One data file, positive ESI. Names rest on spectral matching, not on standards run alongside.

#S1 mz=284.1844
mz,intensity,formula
81.069,5,C6H9+
85.064,4,C5H9O+
93.069,12,C7H9+
95.085,6,C7H11+
99.044,9,C5H7O2+
105.069,6,C8H9+
107.085,7,C8H11+
109.064,8,C7H9O+
109.101,100,C8H13+
111.043,7,C6H7O2+
119.085,5,C9H11+
121.101,7,C9H13+
123.080,5,C8H11O+
127.111,20,C8H15O+
128.143,17,
133.100,9,C10H13+
147.080,9,C10H11O+
151.111,11,C10H15O+
161.131,9,C12H17+
165.090,11,C10H13O2+
169.121,7,C10H17O2+
171.116,4,C13H15+
173.095,5,C12H13O+
178.122,4,C11H16NO+
183.101,55,C10H15O3+
187.111,7,C13H15O+
189.126,46,C13H17O+
191.106,7,C12H15O2+
203.143,5,C14H19O+
207.137,43,C13H19O2+
213.126,5,C15H17O+
217.121,17,C14H17O2+
221.152,26,C14H21O2+
231.137,18,C15H19O2+
249.147,69,C15H21O3+
267.158,97,C15H23O4+
Ion formula C15H26NO4+; adduct and structure open. (p = 1.00). RT 6.2 min.

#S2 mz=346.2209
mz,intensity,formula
60.044,6,
71.049,3,
85.064,3,
93.069,3,
95.085,3,
99.043,3,
107.085,5,C8H11+
109.101,31,C8H13+
121.100,3,
123.043,7,C7H7O2+
123.080,4,
127.038,13,C6H7O3+
127.111,19,C8H15O+
133.101,3,
135.080,3,
149.132,3,
151.111,6,C10H15O+
155.106,4,
175.111,5,C12H15O+
193.122,4,
193.157,4,C13H21O+
201.126,4,
203.106,3,
209.152,3,
211.168,9,C13H23O2+
233.153,6,C15H21O2+
243.137,6,C16H19O2+
251.163,13,C15H23O3+
261.147,100,C16H21O3+
275.162,6,C17H23O3+
275.199,3,
279.158,3,
293.173,10,C17H25O4+
293.210,6,
311.184,13,C17H27O5+
311.220,9,
Ion C17H32NO6+, likely [M+NH4]+ of C17H28O6; structure open. (p = 0.97). RT 6.3 min.

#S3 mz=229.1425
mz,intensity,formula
55.018,2,C3H3O+
67.054,6,C5H7+
69.070,5,C5H9+
79.054,2,C6H7+
81.069,21,C6H9+
83.049,3,C5H7O+
83.085,3,C6H11+
91.054,8,C7H7+
93.069,5,C7H9+
95.049,3,C6H7O+
95.085,4,C7H11+
97.064,5,C6H9O+
99.080,2,C6H11O+
105.069,12,C8H9+
107.085,7,C8H11+
109.064,5,C7H9O+
109.101,3,C8H13+
113.059,2,C6H9O2+
119.085,12,C9H11+
121.101,12,C9H13+
123.080,2,C8H11O+
123.116,21,C9H15+
129.069,2,C10H9+
131.085,2,
133.101,6,C10H13+
137.096,2,
137.132,2,C10H17+
147.116,81,C11H15+
149.095,2,
157.100,14,C12H13+
165.127,41,C11H17O+
175.111,20,C12H15O+
183.137,2,C11H19O2+
193.121,9,C12H17O2+
211.131,7,
229.142,100,C12H21O4+ (precursor)
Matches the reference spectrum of FA 12:2;O2: C12H20O4, ion [M+H]+. Class: fatty acid. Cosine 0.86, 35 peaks. RT 6.3 min.

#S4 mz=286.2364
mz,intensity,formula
109.101,3,
114.127,100,C7H16N+
154.122,14,C9H16NO+
172.132,39,C9H18NO2+
286.238,7,C16H32NO3+ (precursor)
Ion C16H32NO3+, likely [M+H]+ of C16H31NO3; structure open. (p = 0.72). RT 6.3 min.

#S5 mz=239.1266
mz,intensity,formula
83.049,33,C5H7O+
89.059,41,C4H9O2+
93.069,16,C7H9+
95.085,22,C7H11+
107.085,37,C8H11+
109.064,23,C7H9O+
109.101,30,C8H13+
111.043,100,C6H7O2+
113.023,26,C5H5O3+
113.059,17,C6H9O2+
119.085,19,C9H11+
121.100,17,C9H13+
123.080,21,C8H11O+
125.095,25,C8H13O+
133.085,18,C6H13O3+
133.100,27,C10H13+
135.080,19,C9H11O+
135.116,23,C10H15+
137.059,18,C8H9O2+
137.096,31,C9H13O+
139.075,16,C8H11O2+
151.111,24,C10H15O+
161.095,34,C11H13O+
161.131,31,C12H17+
163.074,20,C10H11O2+
165.127,29,C11H17O+
179.106,69,C11H15O2+
181.085,80,C10H13O3+
189.126,33,
199.096,35,C10H15O4+
207.184,36,
221.117,17,C13H17O3+
221.152,48,
221.200,56,
234.960,16,
239.126,49,C13H19O4+ (precursor)
Ion C13H19O4+, likely [M+H]+ of C13H18O4; structure open. (p = 0.88). RT 6.2 min.

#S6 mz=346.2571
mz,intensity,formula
60.044,20,
71.049,15,C4H7O+
85.064,13,C5H9O+
93.069,10,C7H9+
95.085,8,C7H11+
99.043,10,C5H7O2+
99.080,10,C6H11O+
105.069,14,C8H9+
107.085,24,C8H11+
109.101,25,C8H13+
119.085,8,C9H11+
122.059,8,
123.080,16,C8H11O+
125.096,20,C8H13O+
127.075,11,C7H11O2+
127.111,36,C8H15O+
133.101,11,C10H13+
135.080,7,C9H11O+
135.116,10,C10H15+
147.116,8,C11H15+
149.095,9,C10H13O+
151.111,14,C10H15O+
155.106,29,C9H15O2+
165.127,14,C11H17O+
169.121,16,C10H17O2+
175.147,19,C13H19+
189.126,18,C13H17O+
193.158,54,
211.168,99,C13H23O2+
257.189,12,C18H25O+
261.147,21,
275.199,32,C18H27O2+
283.188,7,
293.209,54,C18H29O3+
311.184,7,
311.220,100,C18H31O4+
Ion C18H36NO5+, likely [M+NH4]+ of C18H32O5; structure open. (p = 0.90). RT 6.3 min.

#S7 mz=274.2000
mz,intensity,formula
67.054,14,C5H7+
69.070,17,C5H9+
71.049,10,C4H7O+
81.069,24,C6H9+
83.085,24,C6H11+
85.064,11,C5H9O+
95.085,58,C7H11+
97.101,24,C7H13+
99.080,18,C6H11O+
101.059,12,C5H9O2+
107.085,17,C8H11+
109.101,100,C8H13+
111.044,11,C6H7O2+
111.080,12,C7H11O+
119.085,17,C9H11+
121.101,12,C9H13+
127.075,11,C7H11O2+
127.111,17,C8H15O+
133.100,22,C10H13+
137.095,18,C9H13O+
144.065,21,
147.116,23,C11H15+
165.127,14,C11H17O+
175.147,80,C13H19+
176.018,10,
177.127,10,C12H17O+
193.158,80,C13H21O+
207.137,46,C13H19O2+
211.168,60,C13H23O2+
216.048,16,
221.152,35,C14H21O2+
225.147,29,C13H21O3+
228.194,55,C13H26NO2+
229.178,53,C13H25O3+
232.926,11,
239.163,76,C14H23O3+
Ion formula C14H28NO4+; adduct and structure open. (p = 1.00). RT 6.3 min.

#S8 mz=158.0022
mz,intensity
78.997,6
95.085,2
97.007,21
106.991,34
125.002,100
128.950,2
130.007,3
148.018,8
No annotation. RT 6.3 min.

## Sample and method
Source given for the study: environmental samples
Study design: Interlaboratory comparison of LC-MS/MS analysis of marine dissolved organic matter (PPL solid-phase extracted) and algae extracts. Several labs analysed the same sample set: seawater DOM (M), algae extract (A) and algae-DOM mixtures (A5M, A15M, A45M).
Sample metadata: material: algae extract; extract: PPL solid-phase extraction; method: laboratory 30
Study: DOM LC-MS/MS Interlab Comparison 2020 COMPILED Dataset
